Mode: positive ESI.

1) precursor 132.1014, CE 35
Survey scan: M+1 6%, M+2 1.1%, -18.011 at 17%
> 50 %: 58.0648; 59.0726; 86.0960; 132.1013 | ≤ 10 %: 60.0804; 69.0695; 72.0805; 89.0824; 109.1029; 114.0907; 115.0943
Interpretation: The ion is C6H14NO2+. Estimated probability 1.00. Observed at 498 s.
Peaks: 58.0648 C3H8N+ (C3H6O2 lost); 69.0695 C5H9+ (CH5NO2 lost); 86.0960 C5H12N+ (CH2O2 lost); 132.1013 C6H14NO2+ precursor
Possible structures for C6H13NO2 [M+H]+ (probability): Alanine betaine, CC(C(=O)[O-])[N+](C)(C)C 27%; other 73%

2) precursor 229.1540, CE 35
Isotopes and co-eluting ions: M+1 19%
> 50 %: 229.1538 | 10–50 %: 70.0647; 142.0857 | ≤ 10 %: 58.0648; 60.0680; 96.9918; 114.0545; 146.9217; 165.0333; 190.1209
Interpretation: The ion is C11H21N2O3+. Estimated probability 0.94. Observed at 499 s.
Peaks: 58.0648 C3H8N+; 70.0647 C4H8N+; 96.9918 C4HO3+; 114.0545 C5H8NO2+; 142.0857 C7H12NO2+ (C4H9NO lost); 229.1538 C11H21N2O3+ precursor
Possible structures for C11H20N2O3 [M]+ (probability): Tmap, CC(C(=O)N1CCCC1C(=O)[O-])[N+](C)(C)C 17%; other 83%

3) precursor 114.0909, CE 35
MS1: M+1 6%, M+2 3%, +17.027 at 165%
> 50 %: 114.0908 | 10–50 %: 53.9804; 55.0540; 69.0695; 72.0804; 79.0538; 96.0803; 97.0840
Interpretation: The ion is C6H12NO+. Estimated probability 1.00. Observed at 499 s.
Peaks: 55.0540 C4H7+ (C2H5NO lost); 69.0695 C5H9+ (CH3NO lost); 72.0804 C4H10N+ (C2H2O lost); 79.0538 C6H7+ (H2O + NH3 lost); 96.0803 C6H10N+ (H2O lost); 114.0908 C6H12NO+ precursor

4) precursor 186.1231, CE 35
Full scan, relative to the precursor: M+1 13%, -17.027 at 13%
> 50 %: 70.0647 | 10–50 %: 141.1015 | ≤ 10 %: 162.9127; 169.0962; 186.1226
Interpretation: Ion C8H16N3O2+, likely [M+H]+ of C8H15N3O2; structure open. Class: Carboxylic acids and derivatives. Estimated probability 0.99. Observed at 500 s.
Peaks: 70.0647 C4H8N+; 141.1015 C7H13N2O+ (CH3NO lost); 186.1226 C8H16N3O2+ precursor
Possible structures for C8H15N3O2 [M+H]+ (probability): N-[(2S)-1-amino-1-oxopropan-2-yl]pyrrolidine-2-carboxamide, CC(NC(=O)C1CCCN1)C(N)=O 32%; other 68%

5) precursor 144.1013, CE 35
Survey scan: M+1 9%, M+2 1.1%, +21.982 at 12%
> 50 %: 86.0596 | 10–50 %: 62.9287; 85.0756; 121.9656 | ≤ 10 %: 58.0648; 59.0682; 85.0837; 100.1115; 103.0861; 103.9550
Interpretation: The ion is C7H14NO2+. Estimated probability 0.99. Observed at 501 s.
Peaks: 86.0596 C4H8NO+ (C3H6O lost)

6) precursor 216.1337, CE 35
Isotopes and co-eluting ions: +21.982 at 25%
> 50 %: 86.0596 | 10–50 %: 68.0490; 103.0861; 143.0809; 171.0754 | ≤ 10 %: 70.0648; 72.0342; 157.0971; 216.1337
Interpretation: Ion C9H18N3O3+, likely [M+H]+ of C9H17N3O3; structure open. Class: Carboxylic acids and derivatives. Estimated probability 0.99. Observed at 503 s.
Peaks: 68.0490 C4H6N+; 70.0648 C4H8N+; 86.0596 C4H8NO+; 103.0861 C4H11N2O+; 143.0809 C6H11N2O2+ (C3H7NO lost); 157.0971 C7H13N2O2+ (C2H5NO lost); 171.0754 C7H11N2O3+ (C2H7N lost); 216.1337 C9H18N3O3+ precursor
Possible structures for C9H17N3O3 [M+H]+ (probability): CCNC(=O)CNC(=O)C1CC(O)CN1 43%; CN(C)C(=O)CNC(=O)C1CC(O)CN1 36%; other 21%

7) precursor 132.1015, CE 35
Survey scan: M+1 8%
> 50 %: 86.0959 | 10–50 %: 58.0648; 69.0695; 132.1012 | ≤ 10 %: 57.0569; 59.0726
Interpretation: Ion C6H14NO2+, likely [M+H]+ of C6H13NO2; structure open. Class: Carboxylic acids and derivatives. Estimated probability 0.99. Observed at 505 s.
Peaks: 58.0648 C3H8N+ (C3H6O2 lost); 69.0695 C5H9+ (CH5NO2 lost); 86.0959 C5H12N+ (CH2O2 lost); 132.1012 C6H14NO2+ precursor
Possible structures for C6H13NO2 [M+H]+ (probability): Isoleucine, CCC(C)C(N)C(=O)O 36%; other 64%

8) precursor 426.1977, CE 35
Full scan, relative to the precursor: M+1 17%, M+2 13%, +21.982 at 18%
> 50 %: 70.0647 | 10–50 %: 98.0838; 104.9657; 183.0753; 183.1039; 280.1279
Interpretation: Unassigned. Observed at 505 s.

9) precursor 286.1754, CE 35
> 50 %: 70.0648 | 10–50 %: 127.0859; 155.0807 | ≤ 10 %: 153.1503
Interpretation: Ion C13H24N3O4+, likely [M+H]+ of C13H23N3O4; structure open. Class: Polypeptides. Estimated probability 1.00. Observed at 506 s.
Peaks: 70.0648 C4H8N+; 127.0859 C6H11N2O+; 155.0807 C7H11N2O2+

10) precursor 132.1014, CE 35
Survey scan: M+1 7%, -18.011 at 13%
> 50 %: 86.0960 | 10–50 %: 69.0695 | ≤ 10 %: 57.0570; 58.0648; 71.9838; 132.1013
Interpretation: Ion C6H14NO2+, likely [M+H]+ of C6H13NO2; structure open. Class: Carboxylic acids and derivatives. Estimated probability 0.99. Observed at 510 s.
Peaks: 69.0695 C5H9+ (CH5NO2 lost); 86.0960 C5H12N+ (CH2O2 lost); 132.1013 C6H14NO2+ precursor
Possible structures for C6H13NO2 [M+H]+ (probability): Isoleucine, CCC(C)C(N)C(=O)O 36%; other 64%

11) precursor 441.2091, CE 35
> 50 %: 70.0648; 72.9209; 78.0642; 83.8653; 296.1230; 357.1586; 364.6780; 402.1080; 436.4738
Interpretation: Unassigned. Observed at 511 s.

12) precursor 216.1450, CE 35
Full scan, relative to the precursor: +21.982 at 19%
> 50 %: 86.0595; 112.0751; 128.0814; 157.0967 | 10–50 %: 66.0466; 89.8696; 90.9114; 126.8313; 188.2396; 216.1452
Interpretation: Ion C8H18N5O2+, likely [M+H]+ of C8H17N5O2; structure open. Class: Carboxylic acids and derivatives. Estimated probability 0.95. Observed at 513 s.
Peaks: 86.0595 C4H8NO+; 112.0751 C6H10NO+; 128.0814 C5H10N3O+ (C3H8N2O lost); 157.0967 C7H13N2O2+ (CH5N3 lost); 216.1452 C8H18N5O2+ precursor
Possible structures for C8H17N5O2 [M+H]+ (probability): CC(NC(=O)CCCN=C(N)N)C(N)=O (in silico) 22%; other 78%

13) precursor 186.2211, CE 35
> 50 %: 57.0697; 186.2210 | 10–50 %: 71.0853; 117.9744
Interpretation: The ion is C12H28N+. Class: Organonitrogen compounds. Estimated probability 0.99. Observed at 514 s.
Peaks: 57.0697 C4H9+; 71.0853 C5H11+; 186.2210 C12H28N+ precursor

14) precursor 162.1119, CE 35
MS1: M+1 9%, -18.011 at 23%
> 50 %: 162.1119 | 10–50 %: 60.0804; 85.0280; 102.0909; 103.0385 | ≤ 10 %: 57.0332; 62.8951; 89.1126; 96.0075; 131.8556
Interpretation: The ion is C7H16NO3+. Class: Organonitrogen compounds. Estimated probability 1.00. Observed at 514 s.
Peaks: 57.0332 C3H5O+; 60.0804 C3H10N+; 85.0280 C4H5O2+ (C3H11NO lost); 102.0909 C5H12NO+ (C2H4O2 lost); 103.0385 C4H7O3+ (C3H9N lost); 162.1119 C7H16NO3+ precursor

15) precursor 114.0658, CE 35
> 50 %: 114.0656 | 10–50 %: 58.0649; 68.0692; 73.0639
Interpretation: The ion is C4H8N3O+. This ion alone may not settle the call. Estimated probability 0.97. Observed at 515 s.
Peaks: 58.0649 C3H8N+ (CN2O lost); 114.0656 C4H8N3O+ precursor

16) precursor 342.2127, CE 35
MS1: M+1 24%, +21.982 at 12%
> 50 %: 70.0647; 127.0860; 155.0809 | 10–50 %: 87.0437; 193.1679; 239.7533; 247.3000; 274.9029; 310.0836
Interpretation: Ion C15H28N5O4+, likely [M+H]+ of C15H27N5O4; structure open. Class: Polypeptides. Estimated probability 0.92. Observed at 515 s.
Peaks: 70.0647 C4H8N+; 87.0437 C4H7O2+; 127.0860 C6H11N2O+; 155.0809 C7H11N2O2+

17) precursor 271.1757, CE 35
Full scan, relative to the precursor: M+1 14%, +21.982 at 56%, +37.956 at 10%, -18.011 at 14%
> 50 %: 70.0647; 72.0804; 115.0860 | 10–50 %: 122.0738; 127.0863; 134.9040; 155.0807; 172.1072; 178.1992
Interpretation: Ion C12H23N4O3+, likely [M+H]+ of C12H22N4O3; structure open. Class: Polypeptides. Estimated probability 0.98. Observed at 521 s.
Peaks: 70.0647 C4H8N+; 72.0804 C4H10N+; 115.0860 C5H11N2O+; 127.0863 C6H11N2O+; 155.0807 C7H11N2O2+; 172.1072 C7H14N3O2+ (C5H9NO lost)
Possible structures for C12H22N4O3 [M+H]+ (probability): CC(C)C(N)C(=O)NCC(=O)N1CCCC1C(N)=O (in silico) 21%; other 79%

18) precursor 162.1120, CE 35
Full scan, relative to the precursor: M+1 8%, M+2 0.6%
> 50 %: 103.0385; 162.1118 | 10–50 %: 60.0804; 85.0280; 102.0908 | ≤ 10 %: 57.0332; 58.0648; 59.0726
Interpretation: The ion is C7H16NO3+. Class: Organonitrogen compounds. Estimated probability 1.00. Observed at 521 s.
Peaks: 57.0332 C3H5O+; 58.0648 C3H8N+; 60.0804 C3H10N+; 85.0280 C4H5O2+ (C3H11NO lost); 102.0908 C5H12NO+ (C2H4O2 lost); 103.0385 C4H7O3+ (C3H9N lost); 162.1118 C7H16NO3+ precursor

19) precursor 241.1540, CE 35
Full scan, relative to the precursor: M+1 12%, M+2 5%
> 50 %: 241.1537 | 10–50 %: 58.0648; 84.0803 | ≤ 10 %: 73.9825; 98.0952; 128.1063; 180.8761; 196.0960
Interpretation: The ion is C12H21N2O3+. Class: Carboxylic acids and derivatives. Estimated probability 1.00. Observed at 521 s.
Peaks: 58.0648 C3H8N+; 84.0803 C5H10N+; 98.0952 C6H12N+; 128.1063 C7H14NO+; 196.0960 C10H14NO3+ (C2H7N lost); 241.1537 C12H21N2O3+ precursor
Possible structures (probability): N,N-dimethyl-prolyl-proline, C[N+]1(C)CCCC1C(=O)N1CCCC1C(=O)O as [M]+ 30%; CN(C)CCC=CC(=O)N1CCCC1C(=O)O as [M+H]+ (in silico) 3%; other 67%

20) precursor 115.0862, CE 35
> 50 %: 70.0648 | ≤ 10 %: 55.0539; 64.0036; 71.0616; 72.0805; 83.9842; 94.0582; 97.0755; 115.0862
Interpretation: The ion is C5H11N2O+. Class: Carboxylic acids and derivatives. Estimated probability 1.00. Observed at 522 s.
Peaks: 70.0648 C4H8N+ (CH3NO lost); 97.0755 C5H9N2+ (H2O lost); 115.0862 C5H11N2O+ precursor

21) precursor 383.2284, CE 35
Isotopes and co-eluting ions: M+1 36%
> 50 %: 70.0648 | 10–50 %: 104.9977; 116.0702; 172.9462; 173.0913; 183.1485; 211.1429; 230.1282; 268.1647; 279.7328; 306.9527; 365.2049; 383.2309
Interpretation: Ion C18H31N4O5+, likely [M+H]+ of C18H30N4O5; structure open. Class: Polypeptides. Estimated probability 0.93. Observed at 522 s.
Peaks: 70.0648 C4H8N+; 116.0702 C5H10NO2+; 173.0913 C7H13N2O3+; 183.1485 C10H19N2O+; 211.1429 C11H19N2O2+; 230.1282 C15H18O2+•; 268.1647 C13H22N3O3+; 383.2309 C18H31N4O5+ precursor
Possible structures for C18H30N4O5 [M+H]+ (probability): CCC(C)C(NC(=O)C1CCCN1)C(=O)NCC(=O)N1CCCC1C(=O)O (in silico) 7%; CC(C)CC(NC(=O)C1CCCN1)C(=O)NCC(=O)N1CCCC1C(=O)O (in silico) 6%; other 87%

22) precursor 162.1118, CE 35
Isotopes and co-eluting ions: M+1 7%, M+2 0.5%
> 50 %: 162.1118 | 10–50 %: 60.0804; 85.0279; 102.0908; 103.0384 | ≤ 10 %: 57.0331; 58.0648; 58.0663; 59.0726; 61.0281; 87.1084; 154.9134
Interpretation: The ion is C7H16NO3+. Estimated probability 1.00. Observed at 524 s.
Peaks: 57.0331 C3H5O+; 58.0648 C3H8N+; 60.0804 C3H10N+; 85.0279 C4H5O2+ (C3H11NO lost); 102.0908 C5H12NO+ (C2H4O2 lost); 103.0384 C4H7O3+ (C3H9N lost); 162.1118 C7H16NO3+ precursor

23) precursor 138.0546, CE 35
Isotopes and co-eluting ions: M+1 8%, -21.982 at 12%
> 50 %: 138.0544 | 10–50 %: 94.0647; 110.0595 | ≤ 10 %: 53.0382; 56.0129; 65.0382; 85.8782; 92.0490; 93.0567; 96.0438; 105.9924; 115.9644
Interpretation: The ion is C7H8NO2+. Class: Pyridines and derivatives. Estimated probability 1.00. Observed at 525 s.
Peaks: 53.0382 C4H5+ (C3H3NO2 lost); 56.0129 C2H2NO+ (C5H6O lost); 65.0382 C5H5+ (C2H3NO2 lost); 92.0490 C6H6N+ (CH2O2 lost); 94.0647 C6H8N+ (CO2 lost); 96.0438 C5H6NO+ (C2H2O lost); 110.0595 C6H8NO+ (CO lost); 138.0544 C7H8NO2+ precursor

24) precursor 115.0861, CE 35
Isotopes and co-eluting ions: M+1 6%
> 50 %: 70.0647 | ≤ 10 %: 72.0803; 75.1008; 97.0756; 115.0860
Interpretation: The ion is C5H11N2O+. Class: Carboxylic acids and derivatives. Estimated probability 1.00. Observed at 526 s.
Peaks: 70.0647 C4H8N+ (CH3NO lost); 97.0756 C5H9N2+ (H2O lost); 115.0860 C5H11N2O+ precursor
Possible structures (probability): 3-aminopiperidin-2-one, NC1CCCNC1=O as [M+H]+ 34%; Ornithine, NCCCC(N)C(=O)O as [M+H-H2O]+ 28%; prolinamide, NC(=O)C1CCCN1 as [M+H]+ 7%; other 31%

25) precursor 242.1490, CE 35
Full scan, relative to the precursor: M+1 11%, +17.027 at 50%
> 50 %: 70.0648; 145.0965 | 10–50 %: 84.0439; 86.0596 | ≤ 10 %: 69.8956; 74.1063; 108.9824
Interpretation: The ion is C11H20N3O3+. Class: Carboxylic acids and derivatives. Estimated probability 0.99. Observed at 529 s.
Peaks: 70.0648 C4H8N+; 84.0439 C4H6NO+; 86.0596 C4H8NO+; 145.0965 C6H13N2O2+ (C5H7NO lost)

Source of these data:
Source: Homo sapiens
Acquired on: Obitrap ID-X Tribrid
Clinical group: deceased body donor
Material: tibial bone
Method: HILIC, positive ESI, metabolomics
Decomposition stage: Fresh
Time: 2-10 days (fresh, pre-placement)
Study: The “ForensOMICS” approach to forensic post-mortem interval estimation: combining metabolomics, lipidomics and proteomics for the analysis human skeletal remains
